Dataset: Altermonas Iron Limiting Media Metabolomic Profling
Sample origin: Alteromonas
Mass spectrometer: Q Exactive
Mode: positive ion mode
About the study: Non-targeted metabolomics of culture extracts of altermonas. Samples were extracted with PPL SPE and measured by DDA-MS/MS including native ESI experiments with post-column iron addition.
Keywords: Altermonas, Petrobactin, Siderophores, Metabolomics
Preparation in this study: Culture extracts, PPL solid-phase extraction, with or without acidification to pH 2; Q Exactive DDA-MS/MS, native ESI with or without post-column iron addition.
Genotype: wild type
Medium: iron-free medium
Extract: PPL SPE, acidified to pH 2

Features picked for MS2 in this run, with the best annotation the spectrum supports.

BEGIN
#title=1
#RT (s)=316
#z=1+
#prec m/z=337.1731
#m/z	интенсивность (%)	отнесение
337.174	100	C15H26N2NaO5+ precursor
238.105	30	C10H17NNaO4+ loss of C5H9NO
224.126	5	C10H19NNaO3+
291.171	4
292.166	4
120.081	4	C8H10N+
224.090	3	C9H15NNaO4+
291.207	3
86.097	3	C5H12N+
140.068	3	C5H11NNaO2+
296.089	2
139.037	2	C5H8NaO3+
238.140	2
154.084	2	C6H13NNaO2+
END
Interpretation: Likely formula C15H26N2O5 ([M+Na]+, ion C15H26N2NaO5+). Likely class: Carboxylic acids and derivatives.

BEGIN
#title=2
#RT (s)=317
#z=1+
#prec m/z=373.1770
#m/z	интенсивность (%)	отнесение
180.102	100	C10H14NO2+
111.044	54	C6H7O2+
373.175	24	C20H25N2O5+ precursor
327.170	10	C19H23N2O3+ loss of CH2O2
86.097	5	C5H12N+
196.133	5	C11H18NO2+
214.086	4	C13H12NO2+
END
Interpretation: Likely formula C20H24N2O5 ([M+H]+, ion C20H25N2O5+). Likely class: Carboxylic acids and derivatives.
Possible structures for C20H24N2O5 [M+H]+ (probability): O=C(O)C(Cc1ccccc1)NC(=O)C1CCCN1Cc1ccc(CO)o1 (in silico), p=22%; something else, p=78%

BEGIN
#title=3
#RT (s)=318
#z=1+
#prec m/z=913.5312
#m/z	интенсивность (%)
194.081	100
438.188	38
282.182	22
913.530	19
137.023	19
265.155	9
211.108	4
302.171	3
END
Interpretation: No confident match or formula.

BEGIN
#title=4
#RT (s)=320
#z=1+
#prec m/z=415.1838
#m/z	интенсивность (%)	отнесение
415.184	100	C20H28N2NaO6+ precursor
252.121	27	C11H19NNaO4+
86.097	11	C5H12N+
230.082	6	C13H12NO3+
174.092	4	C11H12NO+
204.063	4	C9H11NNaO3+
153.052	4	C6H10NaO3+
240.139	3	C16H18NO+
286.144	3	C17H20NO3+
157.142	2
165.089	2	C8H14NaO2+
333.179	2	C16H26N2NaO4+ loss of C4H2O2
228.121	2	C9H19NNaO4+
156.138	2	C9H18NO+
END
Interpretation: Likely formula C20H28N2O6 ([M+Na]+, ion C20H28N2NaO6+). Likely class: Carboxylic acids and derivatives.

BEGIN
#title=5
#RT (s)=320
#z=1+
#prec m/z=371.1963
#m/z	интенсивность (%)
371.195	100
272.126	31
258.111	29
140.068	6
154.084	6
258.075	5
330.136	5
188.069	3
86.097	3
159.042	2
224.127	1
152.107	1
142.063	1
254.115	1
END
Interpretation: Unknown.

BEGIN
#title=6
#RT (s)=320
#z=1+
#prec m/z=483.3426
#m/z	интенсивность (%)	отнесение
412.285	100	C26H38NO3+ loss of H9NO3
337.253	47	C24H33O+
430.295	42	C26H40NO4+ loss of 2 H2O + NH3
319.242	25	C24H31+
209.133	14	C16H17+
448.306	12
227.143	11	C16H19O+
158.081	9	C7H12NO3+ from *C(C)CCC(=O)NCC(=O)O
76.040	8	C2H6NO2+
213.164	8	C16H21+
466.317	8
227.179	6	C17H23+
199.148	6	C15H19+
159.117	4	C12H15+
END
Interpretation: glycocholic acid, C26H43NO6, [M+NH4]+, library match (level 2). SMILES C1(O)CC2CC(O)CCC2(C)C2CC(O)C3(C)C(C(C)CCC(=O)NCC(=O)O)CCC3C12. Belongs to Steroids and steroid derivatives.

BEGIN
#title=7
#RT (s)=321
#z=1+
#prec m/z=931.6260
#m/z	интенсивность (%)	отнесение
412.285	100	C26H38NO3+
430.295	51	C26H40NO4+
337.253	46	C24H33O+
319.242	24	C24H31+
448.306	17	C26H42NO5+
209.133	12	C16H17+
466.316	11	C26H44NO6+
227.143	10	C16H19O+
158.081	7	C7H12NO3+
213.164	6	C16H21+
76.040	6	C2H6NO2+
227.179	5	C17H23+
199.148	5	C15H19+
159.117	4
END
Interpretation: Ion formula C52H87N2O12+; adduct and structure open. Likely class: Steroids and steroid derivatives.
Possible structures for C26H43NO6 [2M+H]+ (probability): glycocholic acid, CC(CCC(=O)NCC(=O)O)C1CCC2C3C(O)CC4CC(O)CCC4(C)C3CC(O)C12C, p=30%; CC(CCC(=O)NCC(=O)O)C1CCC2C3(O)CCC4CC(O)CCC4(C)C3CC(O)C12C, p=8%; glycohyocholic acid, CC(CCC(=O)NCC(=O)O)C1CCC2C3C(O)C(O)C4CC(O)CCC4(C)C3CCC12C, p=5%; something else, p=57%

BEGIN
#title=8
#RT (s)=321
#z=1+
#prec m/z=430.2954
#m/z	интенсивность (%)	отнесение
412.285	100	C26H38NO3+ loss of H2O
337.253	73	C24H33O+ loss of C2H7NO3
319.242	44	C24H31+
209.133	31	C16H17+
76.040	24	C2H6NO2+
430.295	24	C26H40NO4+ precursor
158.081	22	C7H12NO3+
227.143	21	C16H19O+
213.164	19	C16H21+
199.148	14	C15H19+
227.179	13	C17H23+
159.117	11	C12H15+
211.148	10	C16H19+
225.164	9	C17H21+
END
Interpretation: Ion formula C26H40NO4+; adduct and structure open. Likely class: Steroids and steroid derivatives.

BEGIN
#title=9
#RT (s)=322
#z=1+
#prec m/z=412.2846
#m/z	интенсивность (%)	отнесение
412.285	100	C26H38NO3+ precursor
337.253	91	C24H33O+ loss of C2H5NO2
319.242	55	C24H31+ loss of C2H7NO3
209.133	38	C16H17+
76.040	26	C2H6NO2+
227.144	26	C16H19O+
213.164	23	C16H21+
158.081	23	C7H12NO3+
199.148	19	C15H19+
227.179	17	C17H23+
159.117	13	C12H15+
211.148	13	C16H19+
241.195	11	C18H25+
225.164	11	C17H21+
END
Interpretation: Ion formula C26H38NO3+; adduct and structure open. Likely class: Steroids and steroid derivatives. May be an in-source fragment.

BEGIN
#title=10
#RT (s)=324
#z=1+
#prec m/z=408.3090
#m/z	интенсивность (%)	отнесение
354.280	100	C24H36NO+ loss of 3 H2O
337.253	71	C24H33O+ loss of H9NO3
319.242	39	C24H31+ loss of H11NO4
209.133	23	C16H17+
227.143	19
362.209	19
372.290	18	C24H38NO2+ loss of 2 H2O
100.076	15	C5H10NO+
213.164	15	C16H21+
199.149	11	C15H19+
164.107	10
159.117	8	C12H15+
227.178	8
367.163	8
END
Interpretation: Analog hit: glycocholic acid | CC(CCC(=O)NCC(=O)O)C1CCC2C3C(O)CC4CC(O)CCC4(C)C3CC(O)C12C | [M+H]+ | delta -58.0055 | -C2H2O2. Ion C24H42NO4+, neutral C24H41NO4. The scaffold is a hypothesis.

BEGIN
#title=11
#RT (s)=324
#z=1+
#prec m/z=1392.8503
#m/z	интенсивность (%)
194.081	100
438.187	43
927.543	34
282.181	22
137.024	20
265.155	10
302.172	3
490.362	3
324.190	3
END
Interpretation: Not annotated.

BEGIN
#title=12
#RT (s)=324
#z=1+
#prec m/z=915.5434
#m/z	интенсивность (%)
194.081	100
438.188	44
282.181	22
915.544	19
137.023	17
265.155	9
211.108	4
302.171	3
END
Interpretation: No confident match or formula.

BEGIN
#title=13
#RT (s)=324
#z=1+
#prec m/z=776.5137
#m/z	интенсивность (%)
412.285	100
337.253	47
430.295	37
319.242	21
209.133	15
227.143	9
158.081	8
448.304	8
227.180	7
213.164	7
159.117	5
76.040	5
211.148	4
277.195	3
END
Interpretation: Unassigned.

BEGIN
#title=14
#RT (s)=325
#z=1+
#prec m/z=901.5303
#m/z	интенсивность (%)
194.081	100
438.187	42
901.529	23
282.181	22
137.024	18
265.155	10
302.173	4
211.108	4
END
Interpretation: No confident match or formula.

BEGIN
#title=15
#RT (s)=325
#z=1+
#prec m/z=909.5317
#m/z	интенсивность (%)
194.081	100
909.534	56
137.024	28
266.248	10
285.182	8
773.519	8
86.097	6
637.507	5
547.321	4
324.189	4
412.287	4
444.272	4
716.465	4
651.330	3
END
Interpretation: Not annotated.

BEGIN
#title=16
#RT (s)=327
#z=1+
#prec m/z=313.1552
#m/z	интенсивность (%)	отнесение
172.076	100	C11H10NO+
267.149	76	C17H19N2O+ loss of CH2O2
200.071	67	C12H10NO2+
313.155	48	C18H21N2O3+ precursor
154.065	16	C11H8N+
86.097	4	C5H12N+
186.092	3
END
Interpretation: Likely formula C18H20N2O3 ([M+H]+, ion C18H21N2O3+). Likely class: Carboxylic acids and derivatives.

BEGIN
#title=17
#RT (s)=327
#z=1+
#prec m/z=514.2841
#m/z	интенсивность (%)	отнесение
335.237	100	C24H31O+
478.263	52	C26H40NO5S+ loss of 2 H2O
317.226	38	C24H29+
460.252	37	C26H38NO4S+ loss of 3 H2O
353.248	31	C24H33O2+
126.022	27	C2H8NO3S+
496.273	26	C26H42NO6S+ loss of H2O
227.143	23	C16H19O+
253.159	18	C18H21O+
235.148	17	C18H19+
209.133	13	C16H17+
199.148	11	C15H19+
307.242	10	C23H31+
225.164	7	C17H21+
END
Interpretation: Ion formula C26H44NO7S+; adduct and structure open. Likely class: Steroids and steroid derivatives.

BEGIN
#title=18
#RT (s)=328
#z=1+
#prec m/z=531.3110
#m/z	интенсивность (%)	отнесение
335.237	100
496.273	94	C26H42NO6S+ loss of H2O + NH3
478.263	77	C26H40NO5S+ loss of 2 H2O + NH3
460.252	51	C26H38NO4S+ loss of H9NO3
317.226	37
353.248	30
227.143	21	C16H19O+
126.022	20	C2H8NO3S+
514.284	18	C26H44NO7S+ loss of NH3
253.159	17
235.148	14
209.133	10
199.148	9	C15H19+
378.173	9
END
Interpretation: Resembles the [M+NH4]+ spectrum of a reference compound (CC(CCC(=O)O)C1CCC2C3C(O)CC4CC(NCCS(=O)(=O)O)CCC4(C)C3CC(O)C12C, m/z 533.3255); the precursor differs by -H2. Formula C26H43NO7S, [M+NH4]+. The formula is firmer than the structure.

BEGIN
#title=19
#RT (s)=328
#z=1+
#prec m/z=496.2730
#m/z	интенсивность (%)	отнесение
335.237	100	C24H31O+
478.263	44	C26H40NO5S+ loss of H2O
317.227	39	C24H29+
460.252	35	C26H38NO4S+ loss of 2 H2O
353.248	33	C24H33O2+
496.275	31	C26H42NO6S+ precursor
126.022	25	C2H8NO3S+
227.143	23	C16H19O+
235.148	19	C18H19+
253.159	18	C18H21O+
209.133	13	C16H17+
199.148	11	C15H19+
307.242	8	C23H31+
157.102	7	C12H13+
END
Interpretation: Ion formula C26H42NO6S+; adduct and structure open. Likely class: Steroids and steroid derivatives.

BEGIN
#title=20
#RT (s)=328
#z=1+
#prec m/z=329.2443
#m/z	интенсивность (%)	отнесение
86.097	100	C5H12N+
170.154	28	C10H20NO+
198.149	21	C11H20NO2+
132.102	17	C6H14NO2+
118.087	7	C5H12NO2+
170.118	6	C9H16NO2+
END
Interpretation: Likely formula C17H32N2O4 ([M+H]+, ion C17H33N2O4+). Likely class: Carboxylic acids and derivatives.

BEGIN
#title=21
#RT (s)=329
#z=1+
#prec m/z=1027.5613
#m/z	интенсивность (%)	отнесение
496.273	100
335.237	82
478.263	74
460.252	39	C26H38NO4S+
514.284	33
353.248	32
317.227	31
227.143	16	C16H19O+
126.022	14	C2H8NO3S+
307.242	13
253.159	12
235.148	10
243.138	7	C16H19O2+
209.132	6
END
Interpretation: Ion formula C52H87N2O14S2+; adduct and structure open. Likely class: Steroids and steroid derivatives.

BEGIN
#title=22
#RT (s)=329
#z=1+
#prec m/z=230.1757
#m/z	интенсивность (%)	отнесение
86.097	100	C5H12N+
146.118	80	C7H16NO2+ loss of C5H8O
85.065	13	C5H9O+
170.154	13	C10H20NO+ loss of C2H4O2
184.133	9	C10H18NO2+ loss of C2H6O
198.149	4	C11H20NO2+ loss of CH4O
END
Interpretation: Likely formula C12H23NO3 ([M+H]+, ion C12H24NO3+). Likely class: Carboxylic acids and derivatives.
Possible structures for C12H23NO3 [M+H]+ (probability): methyl 4-methyl-2-(pentanoylamino)pentanoate, CCCCC(=O)NC(CC(C)C)C(=O)OC, p=10%; something else, p=90%

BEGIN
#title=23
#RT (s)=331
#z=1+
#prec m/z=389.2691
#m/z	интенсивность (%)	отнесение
353.248	100	C24H33O2+ loss of 2 H2O
335.237	71	C24H31O+ loss of 3 H2O
371.258	37	C24H35O3+ loss of H2O
317.227	27	C24H29+ loss of H8O4
271.169	21	C18H23O2+
253.159	18
245.154	17	C16H21O2+
235.148	17
227.143	13	C16H19O+
209.133	13	C16H17+
389.269	11	C24H37O4+ precursor
225.164	9	C17H21+
157.101	9	C12H13+
197.133	9	C15H17+
END
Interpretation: Ion formula C24H37O4+; adduct and structure open. Likely class: Steroids and steroid derivatives.

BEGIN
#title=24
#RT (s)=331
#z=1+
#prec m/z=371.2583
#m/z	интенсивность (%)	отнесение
353.248	100	C24H33O2+ loss of H2O
371.258	66	C24H35O3+ precursor
335.237	58	C24H31O+ loss of 2 H2O
317.227	16	C24H29+ loss of 3 H2O
197.133	11	C15H17+
227.143	10	C16H19O+
211.148	9	C16H19+
157.101	8	C12H13+
209.133	8	C16H17+
311.201	7	C21H27O2+ loss of C3H8O
95.086	7	C7H11+
159.117	6	C12H15+
225.164	6	C17H21+
145.101	6	C11H13+
END
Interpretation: Ion formula C24H35O3+; adduct and structure open. Likely class: Steroids and steroid derivatives.

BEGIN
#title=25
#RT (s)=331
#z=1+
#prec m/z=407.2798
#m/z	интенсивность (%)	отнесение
353.248	100	C24H33O2+ loss of 3 H2O
335.237	51	C24H31O+ loss of H8O4
371.258	30	C24H35O3+ loss of 2 H2O
243.138	25
307.242	25	C23H31+
271.169	22
317.226	21	C24H29+ loss of H10O5
235.148	18
253.159	16
245.154	16	C16H21O2+
227.143	11
209.133	11	C16H17+
389.269	11	C24H37O4+ loss of H2O
297.185	10
END
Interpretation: C24H38O5, seen as [M+H]+. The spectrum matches 3-alpha-7-beta-12-keto, CC(CCC(=O)O)C1CCC2C3C(O)CC4CC(O)CCC4(C)C3CC(=O)C12C (MSI level 2). Compound class: Lipids and lipid-like molecules / Steroids and steroid derivatives.

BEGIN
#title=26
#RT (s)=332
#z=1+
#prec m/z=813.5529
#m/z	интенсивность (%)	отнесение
353.248	100	C24H33O2+
335.237	41	C24H31O+
371.258	40	C24H35O3+
389.269	39	C24H37O4+
271.169	20	C18H23O2+
317.227	16	C24H29+
253.159	11	C18H21O+
245.154	10	C16H21O2+
407.280	10	C24H39O5+
235.148	10	C18H19+
307.242	9	C23H31+
243.138	7	C16H19O2+
297.186	6	C20H25O2+
227.144	5	C16H19O+
END
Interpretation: Ion formula C48H77O10+; adduct and structure open. Likely class: Steroids and steroid derivatives.

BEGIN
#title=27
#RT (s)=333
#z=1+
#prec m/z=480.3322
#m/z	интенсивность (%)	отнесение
426.301	100	C27H40NO3+ loss of 3 H2O
337.253	63	C24H33O+
319.242	36	C24H31+
90.056	32	C3H8NO2+
209.133	22	C16H17+
444.311	20	C27H42NO4+ loss of 2 H2O
227.143	15	C16H19O+
172.097	13	C8H14NO3+ from *C(C)CCC(=O)NC(C)C(=O)O
213.164	11	C16H21+
199.148	8	C15H19+
137.023	7
159.117	6	C12H15+
227.179	6
211.148	6	C16H19+
END
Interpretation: Ala-CA, C27H45NO6, [M+H]+, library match (level 2). SMILES CC(NC(=O)CCC(C)C1CCC2C3C(O)CC4CC(O)CCC4(C)C3CC(O)C12C)C(=O)O

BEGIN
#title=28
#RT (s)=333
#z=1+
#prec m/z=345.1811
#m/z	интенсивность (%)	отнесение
152.107	100	C9H14NO+
186.092	97	C12H12NO+
86.097	21	C5H12N+
120.081	16	C8H10N+
345.181	14	C19H25N2O4+ precursor
299.176	13	C18H23N2O2+ loss of CH2O2
180.102	12	C10H14NO2+
136.112	10	C9H14N+
232.097	8	C13H14NO3+
86.061	8	C4H8NO+
96.045	6	C5H6NO+
80.050	5	C5H6N+
166.086	4	C9H12NO2+
176.071	4
END
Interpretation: Likely formula C19H24N2O4 ([M+H]+, ion C19H25N2O4+). Likely class: Carboxylic acids and derivatives.

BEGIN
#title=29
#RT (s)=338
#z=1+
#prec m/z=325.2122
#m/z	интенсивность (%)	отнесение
166.123	100	C10H16NO+
325.213	33	C17H29N2O4+ precursor
86.097	23	C5H12N+
180.138	19	C11H18NO+
168.138	19	C10H18NO+
212.128	13	C11H18NO3+
184.133	12	C10H18NO2+
194.118	11	C11H16NO2+
110.060	10	C6H8NO+
226.144	9	C12H20NO3+ loss of C5H9NO
138.128	6	C9H16N+
98.061	6	C5H8NO+
124.076	5	C7H10NO+
198.149	5	C11H20NO2+
END
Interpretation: Ion formula C17H29N2O4+; adduct and structure open. Likely class: Carboxylic acids and derivatives.

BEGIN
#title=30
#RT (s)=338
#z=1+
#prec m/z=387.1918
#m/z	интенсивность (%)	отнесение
194.118	100	C11H16NO2+
125.060	57	C7H9O2+
387.192	27	C21H27N2O5+ precursor
79.055	14	C6H7+
97.065	9	C6H9O+
81.071	8	C6H9+
341.186	8	C20H25N2O3+ loss of CH2O2
228.065	3
END
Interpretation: Likely formula C21H26N2O5 ([M+H]+, ion C21H27N2O5+). Likely class: Carboxylic acids and derivatives.

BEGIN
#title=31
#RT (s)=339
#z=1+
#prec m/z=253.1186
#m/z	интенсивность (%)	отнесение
207.113	100	C11H15N2O2+ loss of CH2O2
212.148	59
86.097	39	C5H12N+
139.050	20	C6H7N2O2+
211.144	13
140.034	10	C6H6NO3+
253.118	9	C12H17N2O4+ precursor
87.100	6
151.050	5	C7H7N2O2+
112.040	4
END
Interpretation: Likely formula C12H16N2O4 ([M+H]+, ion C12H17N2O4+). Likely class: Carboxylic acids and derivatives.
Possible structures for C12H16N2O4 [M+H]+ (probability): CCC(C)C(NC(=O)c1ncccc1O)C(=O)O, p=18%; something else, p=82%

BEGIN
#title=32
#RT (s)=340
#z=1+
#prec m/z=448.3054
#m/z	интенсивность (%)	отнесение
430.296	100	C26H40NO4+ loss of H2O
337.253	91	C24H33O+
355.263	60	C24H35O2+ loss of C2H7NO3
412.285	59	C26H38NO3+ loss of 2 H2O
76.040	55	C2H6NO2+
319.242	51	C24H31+
353.248	29	C24H33O2+ loss of C2H9NO3
159.117	21	C12H15+
211.148	17	C16H19+
213.165	15	C16H21+
209.133	14	C16H17+
335.237	14	C24H31O+
237.164	13	C18H21+
161.132	13	C12H17+
END
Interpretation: Ion formula C26H42NO5+; adduct and structure open. Likely class: Steroids and steroid derivatives.

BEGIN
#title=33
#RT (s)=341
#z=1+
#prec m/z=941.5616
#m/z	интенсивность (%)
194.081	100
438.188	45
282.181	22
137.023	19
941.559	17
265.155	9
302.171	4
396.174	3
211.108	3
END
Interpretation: No confident match or formula.
